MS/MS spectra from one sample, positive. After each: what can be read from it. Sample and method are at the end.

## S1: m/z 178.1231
88.0215/14 119.0495/14(C8H7O+ (loss of C3H9N)) 120.0810/44(C8H10N+ (loss of C3H6O)) 121.0887/40(C8H11N+•) 135.1050/85(C9H13N+•) 178.1231/999(precursor)
Which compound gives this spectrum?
The ion is C11H16NO+. Retention 163 s. CE 30.
Ranked candidates: dimethyl-(2-oxopropyl)-phenylazanium, CC(=O)C[N+](C)(C)c1ccccc1 as [M]+ (0.36); (4-acetylphenyl)-trimethylazanium, CC(=O)c1ccc([N+](C)(C)C)cc1 as [M]+ (0.15); (3-acetylphenyl)-trimethylazanium, CC(=O)c1cccc([N+](C)(C)C)c1 as [M]+ (0.05); CC(=O)c1c(C)c(C)n2c1CCC2 as [M+H]+ (0.03); not listed (0.41)

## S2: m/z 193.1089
59.0498/56(C3H7O+ (loss of C6H6N4)) 61.0401/48 108.0809/189(C7H10N+ (loss of C2H3N3O)) 133.0763/867(C8H9N2+ (loss of CH4N2O)) 150.1030/999(C8H12N3+ (loss of HNCO)) 176.0823/854(C9H10N3O+ (loss of NH3)) 193.1086/771(precursor)
Best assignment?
Ion C9H13N4O+, likely [M+H]+ of C9H12N4O; structure open. Class: Benzene and substituted derivatives. Retention 164 s. CE 30.
Ranked candidates for C9H12N4O [M+H]+: [N'-(4-methylphenyl)carbamimidoyl]urea, Cc1ccc(N=C(N)NC(N)=O)cc1 (0.24); [N'-(2-methylphenyl)carbamimidoyl]urea, Cc1ccccc1N=C(N)NC(N)=O (0.08); not listed (0.68)

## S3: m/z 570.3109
161.1328/192(C12H17+) 255.2114/283(C19H27+) 353.1788/313(C19H29O4S+) 394.3112/227(C27H40NO+ (loss of C2H8O7S)) 412.3219/758(C27H42NO2+ (loss of C2H6O6S)) 430.3324/333(C27H44NO3+ (loss of C2H4O5S)) 463.2523/193(C26H39O5S+ (loss of C3H9NO3)) 492.2781/130(C27H42NO5S+ (loss of C2H6O3)) 510.2895/862(C27H44NO6S+ (loss of C2H4O2)) 570.3111/999(precursor)
Annotation?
Ion C29H48NO8S+, likely [M+H]+ of C29H47NO8S; structure open. Class: Steroids and steroid derivatives. Retention 166 s. CE 30.

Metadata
Organism: Homo sapiens
Acquired on: Thermo Q Exactive Plus Orbitrap
Material: jejunum lumen supernatant
Method: HILIC, positive mode
Time: time point 9
Run details: factor: Time point 9
Study: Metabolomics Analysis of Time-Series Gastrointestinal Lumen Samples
